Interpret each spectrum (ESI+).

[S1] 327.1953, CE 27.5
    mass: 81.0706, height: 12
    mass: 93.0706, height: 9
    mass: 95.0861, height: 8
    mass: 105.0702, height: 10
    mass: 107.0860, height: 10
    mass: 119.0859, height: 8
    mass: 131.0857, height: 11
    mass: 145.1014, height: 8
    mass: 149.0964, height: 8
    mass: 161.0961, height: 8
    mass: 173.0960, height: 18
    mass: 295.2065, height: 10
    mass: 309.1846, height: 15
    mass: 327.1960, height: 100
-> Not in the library, but it fragments like dydrogesterone (CC(=O)C1CCC2C3C=CC4=CC(=O)CCC4(C)C3CCC12C) offset by +13.9793 = +O -H2. That gives C21H26O3 ([M+H]+). The formula is firmer than the structure.
Fragment ions: m/z 327.1960 C21H27O3+ precursor; m/z 173.0960 C12H13O+ (loss of C9H14O2); m/z 161.0961 C11H13O+ (loss of C10H14O2); m/z 149.0964 C10H13O+ (loss of C11H14O2); m/z 145.1014 C11H13+ (loss of C10H14O3); m/z 131.0857 C10H11+ (loss of C11H16O3); m/z 119.0859 C9H11+; m/z 107.0860 C8H11+; m/z 105.0702 C8H9+; m/z 95.0861 C7H11+; m/z 93.0706 C7H9+; m/z 81.0706 C6H9+

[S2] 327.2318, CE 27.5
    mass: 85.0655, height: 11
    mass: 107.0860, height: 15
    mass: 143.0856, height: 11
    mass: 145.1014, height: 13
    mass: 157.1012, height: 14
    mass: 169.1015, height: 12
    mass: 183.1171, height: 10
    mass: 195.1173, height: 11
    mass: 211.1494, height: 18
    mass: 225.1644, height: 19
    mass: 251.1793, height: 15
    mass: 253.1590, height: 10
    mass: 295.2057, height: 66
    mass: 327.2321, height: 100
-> The ion is C22H31O2+. Likely class: Steroids and steroid derivatives.
Fragment ions: m/z 327.2321 C22H31O2+ precursor; m/z 295.2057 C21H27O+ (loss of CH4O); m/z 253.1590 C18H21O+ (loss of C4H10O); m/z 251.1793 C19H23+ (loss of C3H8O2); m/z 225.1644 C17H21+ (loss of C5H10O2); m/z 195.1173 C15H15+ (loss of C7H16O2); m/z 183.1171 C14H15+ (loss of C8H16O2); m/z 169.1015 C13H13+ (loss of C9H18O2); m/z 157.1012 C12H13+ (loss of C10H18O2); m/z 145.1014 C11H13+ (loss of C11H18O2); m/z 143.0856 C11H11+ (loss of C11H20O2); m/z 107.0860 C8H11+; m/z 85.0655 C5H9O+

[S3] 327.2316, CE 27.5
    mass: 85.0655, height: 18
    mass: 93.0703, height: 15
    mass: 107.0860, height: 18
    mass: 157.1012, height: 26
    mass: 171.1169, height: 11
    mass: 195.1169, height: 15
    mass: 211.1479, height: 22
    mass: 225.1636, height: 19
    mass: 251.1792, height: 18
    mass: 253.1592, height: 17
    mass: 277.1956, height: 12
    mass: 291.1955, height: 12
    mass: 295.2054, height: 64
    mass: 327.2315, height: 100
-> The ion is C22H31O2+. Likely class: Steroids and steroid derivatives.
Fragment ions: m/z 327.2315 C22H31O2+ precursor; m/z 295.2054 C21H27O+ (loss of CH4O); m/z 277.1956 C21H25+ (loss of CH6O2); m/z 253.1592 C18H21O+ (loss of C4H10O); m/z 251.1792 C19H23+ (loss of C3H8O2); m/z 225.1636 C17H21+ (loss of C5H10O2); m/z 211.1479 C16H19+ (loss of C6H12O2); m/z 195.1169 C15H15+ (loss of C7H16O2); m/z 171.1169 C13H15+ (loss of C9H16O2); m/z 157.1012 C12H13+ (loss of C10H18O2); m/z 107.0860 C8H11+; m/z 93.0703 C7H9+; m/z 85.0655 C5H9O+

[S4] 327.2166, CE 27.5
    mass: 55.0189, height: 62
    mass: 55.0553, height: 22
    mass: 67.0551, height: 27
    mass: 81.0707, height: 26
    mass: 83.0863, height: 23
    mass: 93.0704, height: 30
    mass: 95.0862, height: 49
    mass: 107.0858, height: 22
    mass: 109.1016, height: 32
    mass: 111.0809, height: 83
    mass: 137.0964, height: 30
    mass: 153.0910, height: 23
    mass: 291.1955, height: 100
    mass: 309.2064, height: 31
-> The ion is C18H31O5+.
Fragment ions: m/z 309.2064 C18H29O4+ (loss of H2O); m/z 291.1955 C18H27O3+ (loss of 2 H2O); m/z 153.0910 C9H13O2+ (loss of C9H18O3); m/z 137.0964 C9H13O+ (loss of C9H18O4); m/z 111.0809 C7H11O+; m/z 109.1016 C8H13+; m/z 107.0858 C8H11+; m/z 95.0862 C7H11+; m/z 93.0704 C7H9+; m/z 83.0863 C6H11+; m/z 81.0707 C6H9+; m/z 67.0551 C5H7+; m/z 55.0189 C3H3O+

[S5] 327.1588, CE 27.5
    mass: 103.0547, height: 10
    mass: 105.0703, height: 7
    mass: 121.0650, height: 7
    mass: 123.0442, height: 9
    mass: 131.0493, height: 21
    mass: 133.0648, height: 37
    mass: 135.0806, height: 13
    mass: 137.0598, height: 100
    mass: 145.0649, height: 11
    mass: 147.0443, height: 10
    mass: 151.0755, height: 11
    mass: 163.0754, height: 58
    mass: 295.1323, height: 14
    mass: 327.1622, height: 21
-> The ion is C20H23O4+.
Ranked candidates: Secoisolariciresinol, COc1cc(CC(CO)C(CO)Cc2ccc(O)c(OC)c2)ccc1O as [M+H-2H2O]+ (0.30); COc1ccc2c(c1)CC(C1COc3ccc(OC)cc3C1)CO2 as [M+H]+ (0.03); something else (0.67)
Fragment ions: m/z 327.1622 C20H23O4+ precursor; m/z 295.1323 C19H19O3+ (loss of CH4O); m/z 163.0754 C10H11O2+ (loss of C10H12O2); m/z 151.0755 C9H11O2+ (loss of C11H12O2); m/z 147.0443 C9H7O2+ (loss of C11H16O2); m/z 145.0649 C10H9O+ (loss of C10H14O3); m/z 137.0598 C8H9O2+ (loss of C12H14O2); m/z 135.0806 C9H11O+ (loss of C11H12O3); m/z 133.0648 C9H9O+ (loss of C11H14O3); m/z 131.0493 C9H7O+ (loss of C11H16O3); m/z 123.0442 C7H7O2+; m/z 121.0650 C8H9O+; m/z 105.0703 C8H9+; m/z 103.0547 C8H7+

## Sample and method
Study organism: Coptis chinensis
MS platform: Q Exactive
Title: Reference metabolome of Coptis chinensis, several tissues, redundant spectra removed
